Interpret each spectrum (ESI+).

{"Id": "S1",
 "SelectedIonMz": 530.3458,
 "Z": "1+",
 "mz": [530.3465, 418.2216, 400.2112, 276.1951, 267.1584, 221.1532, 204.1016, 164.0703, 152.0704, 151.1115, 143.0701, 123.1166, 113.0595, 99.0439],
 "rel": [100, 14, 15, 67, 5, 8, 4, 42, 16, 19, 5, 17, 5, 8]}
Ion formula C31H48NO6+; adduct and structure open. Estimated probability 0.94. RT 405 s.
Annotated peaks: 99.0439: C5H7O2+; 113.0595: C6H9O2+; 123.1166: C9H15+; 143.0701: C7H11O3+; 151.1115: C10H15O+; 152.0704: C8H10NO2+; 164.0703: C9H10NO2+; 204.1016: C12H14NO2+; 221.1532: C14H21O2+; 267.1584: C15H23O4+; 276.1951: C17H26NO2+; 400.2112: C23H30NO5+; 418.2216: C23H32NO6+; 530.3465: C31H48NO6+ (precursor)

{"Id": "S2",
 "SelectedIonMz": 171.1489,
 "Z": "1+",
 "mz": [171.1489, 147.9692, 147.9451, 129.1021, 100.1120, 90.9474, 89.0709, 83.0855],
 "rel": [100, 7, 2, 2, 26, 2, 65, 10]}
C9H19N2O+; most likely C9H18N2O as [M+H]+. No structure assigned. Estimated probability 0.98. RT 442 s.
Annotated peaks: 83.0855: C6H11+ (C3H8N2O lost); 89.0709: C3H9N2O+ (C6H10 lost); 100.1120: C6H14N+ (C3H5NO lost); 171.1489: C9H19N2O+ (precursor)
Structure candidates for C9H18N2O [M+H]+, most likely first: 1-Cyclohexyl-3-ethylurea, CCNC(=O)NC1CCCCC1 0.24; 2-amino-N-cyclohexylpropanamide, CC(N)C(=O)NC1CCCCC1 0.07; something else 0.69

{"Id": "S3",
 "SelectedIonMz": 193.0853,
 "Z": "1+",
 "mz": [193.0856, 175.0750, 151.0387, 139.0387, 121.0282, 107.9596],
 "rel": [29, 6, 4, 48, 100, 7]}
Ion formula C11H13O3+; adduct and structure open. Estimated probability 1.00. RT 379 s.
Annotated peaks: 121.0282: C7H5O2+ (C4H8O lost); 139.0387: C7H7O3+ (C4H6 lost); 175.0750: C11H11O2+ (H2O lost); 193.0856: C11H13O3+ (precursor)

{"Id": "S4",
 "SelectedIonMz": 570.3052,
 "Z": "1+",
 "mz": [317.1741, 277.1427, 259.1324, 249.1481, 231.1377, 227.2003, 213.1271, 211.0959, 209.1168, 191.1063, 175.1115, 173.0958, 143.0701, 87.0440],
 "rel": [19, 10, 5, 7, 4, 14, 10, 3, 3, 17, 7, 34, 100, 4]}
C32H44NO8+; most likely C32H40O8 as [M+NH4]+. No structure assigned. Class: Benzene and substituted derivatives. Estimated probability 0.97. RT 328 s.
Annotated peaks: 143.0701: C7H11O3+; 173.0958: C12H13O+; 175.1115: C12H15O+; 191.1063: C12H15O2+; 213.1271: C15H17O+; 227.2003: C14H27O2+; 231.1377: C15H19O2+; 249.1481: C15H21O3+; 259.1324: C16H19O3+; 277.1427: C16H21O4+; 317.1741: C19H25O4+

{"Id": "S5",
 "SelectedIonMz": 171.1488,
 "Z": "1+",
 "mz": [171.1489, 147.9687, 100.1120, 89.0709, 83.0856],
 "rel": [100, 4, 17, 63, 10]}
C9H19N2O+; most likely C9H18N2O as [M+H]+. No structure assigned. Estimated probability 0.98. RT 422 s.
Annotated peaks: 83.0856: C6H11+ (C3H8N2O lost); 89.0709: C3H9N2O+ (C6H10 lost); 100.1120: C6H14N+ (C3H5NO lost); 171.1489: C9H19N2O+ (precursor)
Structure candidates for C9H18N2O [M+H]+, most likely first: 1-Cyclohexyl-3-ethylurea, CCNC(=O)NC1CCCCC1 0.24; 2-amino-N-cyclohexylpropanamide, CC(N)C(=O)NC1CCCCC1 0.07; something else 0.69

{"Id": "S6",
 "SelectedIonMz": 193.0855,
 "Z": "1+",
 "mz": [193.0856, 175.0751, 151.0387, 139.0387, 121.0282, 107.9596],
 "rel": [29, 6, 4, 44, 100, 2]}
Ion formula C11H13O3+; adduct and structure open. Estimated probability 1.00. RT 346 s.
Annotated peaks: 121.0282: C7H5O2+ (C4H8O lost); 139.0387: C7H7O3+ (C4H6 lost); 175.0751: C11H11O2+ (H2O lost); 193.0856: C11H13O3+ (precursor)

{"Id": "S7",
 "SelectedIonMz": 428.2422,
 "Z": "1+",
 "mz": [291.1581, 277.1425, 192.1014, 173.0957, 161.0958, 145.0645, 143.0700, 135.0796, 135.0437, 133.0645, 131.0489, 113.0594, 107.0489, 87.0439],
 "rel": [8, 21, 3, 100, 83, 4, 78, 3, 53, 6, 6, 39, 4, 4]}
Tentative composition C25H34NO5+. Estimated probability 0.84. RT 341 s.
Annotated peaks: 107.0489: C7H7O+; 113.0594: C6H9O2+; 131.0489: C9H7O+; 133.0645: C9H9O+; 135.0437: C8H7O2+; 143.0700: C7H11O3+; 145.0645: C10H9O+; 161.0958: C11H13O+; 173.0957: C12H13O+; 277.1425: C16H21O4+; 291.1581: C17H23O4+

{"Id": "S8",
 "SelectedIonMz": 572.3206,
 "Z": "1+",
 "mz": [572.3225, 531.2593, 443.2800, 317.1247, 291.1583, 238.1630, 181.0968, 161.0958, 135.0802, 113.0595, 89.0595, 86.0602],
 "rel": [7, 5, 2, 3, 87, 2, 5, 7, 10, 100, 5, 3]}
C32H46NO8+; most likely C32H42O8 as [M+NH4]+. No structure assigned. Class: Benzene and substituted derivatives. Estimated probability 0.95. RT 357 s.
Annotated peaks: 113.0595: C6H9O2+; 135.0802: C9H11O+; 161.0958: C11H13O+; 291.1583: C17H23O4+; 572.3225: C32H46NO8+ (precursor)

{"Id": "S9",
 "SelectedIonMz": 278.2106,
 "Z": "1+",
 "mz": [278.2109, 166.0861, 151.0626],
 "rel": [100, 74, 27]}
[M+H]+ of C17H27NO2: 2-Ethylhexyl 4-(dimethylamino)benzoate, CCCCC(CC)COC(=O)c1ccc(N(C)C)cc1. Class: Benzene and substituted derivatives. Estimated probability 0.93. RT 412 s.
Annotated peaks: 151.0626: C8H9NO2+•; 166.0861: C9H12NO2+ from *OC(=O)c1ccc(N(C)C)cc1; 278.2109: C17H28NO2+ (precursor)
Structure candidates for C17H27NO2 [M+H]+, most likely first: 2-Ethylhexyl 4-(dimethylamino)benzoate, CCCCC(CC)COC(=O)c1ccc(N(C)C)cc1 0.93; something else 0.07

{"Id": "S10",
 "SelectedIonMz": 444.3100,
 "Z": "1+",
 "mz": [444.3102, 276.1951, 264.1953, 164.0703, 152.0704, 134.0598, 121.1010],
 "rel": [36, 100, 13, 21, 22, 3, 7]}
Ion formula C27H42NO4+; adduct and structure open. Estimated probability 0.97. RT 407 s.
Annotated peaks: 121.1010: C9H13+; 152.0704: C8H10NO2+; 164.0703: C9H10NO2+; 264.1953: C16H26NO2+; 276.1951: C17H26NO2+; 444.3102: C27H42NO4+ (precursor)

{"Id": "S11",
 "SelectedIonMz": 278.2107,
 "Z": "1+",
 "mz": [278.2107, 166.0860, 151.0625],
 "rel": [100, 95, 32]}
[M+H]+ of C17H27NO2: 2-Ethylhexyl 4-(dimethylamino)benzoate, CCCCC(CC)COC(=O)c1ccc(N(C)C)cc1. Class: Benzene and substituted derivatives. Estimated probability 0.93. RT 381 s.
Annotated peaks: 151.0625: C8H9NO2+•; 166.0860: C9H12NO2+ from *OC(=O)c1ccc(N(C)C)cc1; 278.2107: C17H28NO2+ (precursor)
Structure candidates for C17H27NO2 [M+H]+, most likely first: 2-Ethylhexyl 4-(dimethylamino)benzoate, CCCCC(CC)COC(=O)c1ccc(N(C)C)cc1 0.93; something else 0.07

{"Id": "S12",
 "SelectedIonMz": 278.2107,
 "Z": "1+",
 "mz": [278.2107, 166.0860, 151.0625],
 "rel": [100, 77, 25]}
[M+H]+ of C17H27NO2: 2-Ethylhexyl 4-(dimethylamino)benzoate, CCCCC(CC)COC(=O)c1ccc(N(C)C)cc1. Class: Benzene and substituted derivatives. Estimated probability 0.93. RT 387 s.
Annotated peaks: 151.0625: C8H9NO2+•; 166.0860: C9H12NO2+ from *OC(=O)c1ccc(N(C)C)cc1; 278.2107: C17H28NO2+ (precursor)
Structure candidates for C17H27NO2 [M+H]+, most likely first: 2-Ethylhexyl 4-(dimethylamino)benzoate, CCCCC(CC)COC(=O)c1ccc(N(C)C)cc1 0.93; something else 0.07

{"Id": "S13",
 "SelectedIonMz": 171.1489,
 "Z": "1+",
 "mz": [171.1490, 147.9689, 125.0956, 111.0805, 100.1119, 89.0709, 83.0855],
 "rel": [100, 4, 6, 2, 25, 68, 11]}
C9H19N2O+; most likely C9H18N2O as [M+H]+. No structure assigned. Estimated probability 0.98. RT 431 s.
Annotated peaks: 83.0855: C6H11+ (C3H8N2O lost); 89.0709: C3H9N2O+ (C6H10 lost); 100.1119: C6H14N+ (C3H5NO lost); 125.0956: C8H13O+ (CH6N2 lost); 171.1490: C9H19N2O+ (precursor)
Structure candidates for C9H18N2O [M+H]+, most likely first: 1-Cyclohexyl-3-ethylurea, CCNC(=O)NC1CCCCC1 0.24; 2-amino-N-cyclohexylpropanamide, CC(N)C(=O)NC1CCCCC1 0.07; something else 0.69

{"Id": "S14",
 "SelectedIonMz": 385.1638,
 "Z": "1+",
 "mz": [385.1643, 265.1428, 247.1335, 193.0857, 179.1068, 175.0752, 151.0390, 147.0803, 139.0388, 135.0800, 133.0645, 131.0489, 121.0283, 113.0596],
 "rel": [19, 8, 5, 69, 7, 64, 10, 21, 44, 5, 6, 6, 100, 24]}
Ion formula C22H25O6+; adduct and structure open. Estimated probability 0.95. RT 359 s.
Annotated peaks: 113.0596: C6H9O2+; 121.0283: C7H5O2+; 131.0489: C9H7O+; 133.0645: C9H9O+; 135.0800: C9H11O+; 139.0388: C7H7O3+; 147.0803: C10H11O+; 151.0390: C8H7O3+; 175.0752: C11H11O2+; 179.1068: C11H15O2+; 193.0857: C11H13O3+; 265.1428: C15H21O4+; 385.1643: C22H25O6+ (precursor)

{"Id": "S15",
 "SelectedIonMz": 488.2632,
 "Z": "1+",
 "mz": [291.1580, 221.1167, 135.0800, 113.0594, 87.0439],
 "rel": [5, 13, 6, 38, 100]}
C27H38NO7+; most likely C27H34O7 as [M+NH4]+. No structure assigned. Class: Benzene and substituted derivatives. Estimated probability 0.99. RT 334 s.
Annotated peaks: 87.0439: C4H7O2+; 113.0594: C6H9O2+; 135.0800: C9H11O+; 221.1167: C13H17O3+; 291.1580: C17H23O4+
Structure candidates for C27H34O7 [M+NH4]+, most likely first: C=C(C)C(=O)OCCOCCOc1ccc(C(C)(C)c2ccc(OCCOC(C)=O)cc2)cc1 (in silico) 0.23; something else 0.77

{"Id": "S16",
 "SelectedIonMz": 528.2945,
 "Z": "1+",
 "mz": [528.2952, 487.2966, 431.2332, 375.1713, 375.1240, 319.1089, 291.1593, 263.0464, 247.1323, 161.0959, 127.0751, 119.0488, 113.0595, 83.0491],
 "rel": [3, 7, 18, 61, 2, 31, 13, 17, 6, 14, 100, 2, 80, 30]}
C30H42NO7+; most likely C30H38O7 as [M+NH4]+. No structure assigned. Class: Benzene and substituted derivatives. Estimated probability 0.98. RT 372 s.
Annotated peaks: 83.0491: C5H7O+; 113.0595: C6H9O2+; 127.0751: C7H11O2+; 161.0959: C11H13O+; 247.1323: C15H19O3+; 291.1593: C17H23O4+; 528.2952: C30H42NO7+ (precursor)

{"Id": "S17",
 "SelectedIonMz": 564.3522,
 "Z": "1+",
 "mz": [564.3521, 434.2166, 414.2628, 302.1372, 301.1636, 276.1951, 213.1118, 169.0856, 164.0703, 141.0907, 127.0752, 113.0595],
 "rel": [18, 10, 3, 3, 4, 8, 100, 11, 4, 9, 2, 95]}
Tentative composition C31H50NO8+. Estimated probability 0.58. RT 391 s.
Annotated peaks: 113.0595: C6H9O2+; 141.0907: C8H13O2+; 169.0856: C9H13O3+; 213.1118: C11H17O4+; 276.1951: C17H26NO2+; 301.1636: C15H25O6+; 434.2166: C23H32NO7+; 564.3521: C31H50NO8+ (precursor)

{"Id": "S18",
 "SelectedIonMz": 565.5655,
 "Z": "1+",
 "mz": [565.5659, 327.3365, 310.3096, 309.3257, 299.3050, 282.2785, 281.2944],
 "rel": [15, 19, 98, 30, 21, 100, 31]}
Ion formula C36H73N2O2+; adduct and structure open. Class: Fatty Acyls. Estimated probability 1.00. RT 478 s.
Annotated peaks: 281.2944: C18H37N2+; 282.2785: C18H36NO+; 299.3050: C18H39N2O+; 309.3257: C20H41N2+; 310.3096: C20H40NO+; 327.3365: C20H43N2O+; 565.5659: C36H73N2O2+ (precursor)

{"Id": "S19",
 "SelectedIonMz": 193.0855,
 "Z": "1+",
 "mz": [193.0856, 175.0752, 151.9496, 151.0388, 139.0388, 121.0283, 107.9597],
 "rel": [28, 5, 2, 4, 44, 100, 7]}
Ion formula C11H13O3+; adduct and structure open. Estimated probability 1.00. RT 340 s.
Annotated peaks: 121.0283: C7H5O2+ (C4H8O lost); 139.0388: C7H7O3+ (C4H6 lost); 175.0752: C11H11O2+ (H2O lost); 193.0856: C11H13O3+ (precursor)

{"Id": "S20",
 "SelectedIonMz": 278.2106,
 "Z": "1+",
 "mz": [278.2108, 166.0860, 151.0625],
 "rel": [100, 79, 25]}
[M+H]+ of C17H27NO2: 2-Ethylhexyl 4-(dimethylamino)benzoate, CCCCC(CC)COC(=O)c1ccc(N(C)C)cc1. Class: Benzene and substituted derivatives. Estimated probability 0.93. RT 393 s.
Annotated peaks: 151.0625: C8H9NO2+•; 166.0860: C9H12NO2+ from *OC(=O)c1ccc(N(C)C)cc1; 278.2108: C17H28NO2+ (precursor)
Structure candidates for C17H27NO2 [M+H]+, most likely first: 2-Ethylhexyl 4-(dimethylamino)benzoate, CCCCC(CC)COC(=O)c1ccc(N(C)C)cc1 0.93; something else 0.07

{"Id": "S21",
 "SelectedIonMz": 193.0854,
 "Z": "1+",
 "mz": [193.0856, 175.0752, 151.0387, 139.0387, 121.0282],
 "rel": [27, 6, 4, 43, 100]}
Ion formula C11H13O3+; adduct and structure open. Estimated probability 1.00. RT 332 s.
Annotated peaks: 121.0282: C7H5O2+ (C4H8O lost); 139.0387: C7H7O3+ (C4H6 lost); 175.0752: C11H11O2+ (H2O lost); 193.0856: C11H13O3+ (precursor)

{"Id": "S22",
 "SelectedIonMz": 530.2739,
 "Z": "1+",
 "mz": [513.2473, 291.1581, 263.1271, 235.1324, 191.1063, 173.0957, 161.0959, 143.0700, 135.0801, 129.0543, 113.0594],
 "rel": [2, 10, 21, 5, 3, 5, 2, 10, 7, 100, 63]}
C29H40NO8+; most likely C29H36O8 as [M+NH4]+. No structure assigned. Class: Benzene and substituted derivatives. Estimated probability 1.00. RT 337 s.
Annotated peaks: 113.0594: C6H9O2+; 129.0543: C6H9O3+; 135.0801: C9H11O+; 143.0700: C7H11O3+; 173.0957: C12H13O+; 235.1324: C14H19O3+; 263.1271: C15H19O4+; 291.1581: C17H23O4+

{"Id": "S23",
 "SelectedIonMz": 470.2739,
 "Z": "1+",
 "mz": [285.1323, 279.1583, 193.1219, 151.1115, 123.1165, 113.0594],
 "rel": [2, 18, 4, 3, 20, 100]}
C24H40NO8+; most likely C24H36O8 as [M+NH4]+. No structure assigned. Estimated probability 0.92. RT 327 s.
Annotated peaks: 113.0594: C6H9O2+; 123.1165: C9H15+; 193.1219: C12H17O2+; 279.1583: C16H23O4+

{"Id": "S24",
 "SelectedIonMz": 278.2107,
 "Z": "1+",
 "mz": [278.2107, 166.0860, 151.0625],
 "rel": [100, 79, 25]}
[M+H]+ of C17H27NO2: 2-Ethylhexyl 4-(dimethylamino)benzoate, CCCCC(CC)COC(=O)c1ccc(N(C)C)cc1. Class: Benzene and substituted derivatives. Estimated probability 0.93. RT 398 s.
Annotated peaks: 151.0625: C8H9NO2+•; 166.0860: C9H12NO2+ from *OC(=O)c1ccc(N(C)C)cc1; 278.2107: C17H28NO2+ (precursor)
Structure candidates for C17H27NO2 [M+H]+, most likely first: 2-Ethylhexyl 4-(dimethylamino)benzoate, CCCCC(CC)COC(=O)c1ccc(N(C)C)cc1 0.93; something else 0.07

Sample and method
Organism: Homo sapiens
Mass spectrometer: Q Exactive
Study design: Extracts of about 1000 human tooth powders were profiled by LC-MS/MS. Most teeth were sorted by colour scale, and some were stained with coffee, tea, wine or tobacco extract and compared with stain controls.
Preparation in this study: Tooth powder extracted with methanol-water (1:1); internal standards sulfamethizole and sulfachloropyridazine; reverse phase C18 LC, ESI positive, Q Exactive.
Method: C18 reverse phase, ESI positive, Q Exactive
Extract: methanol-water (1:1)
Material: tooth powder
Clinical group: no disease reported
Title: phase2 1000 teeth
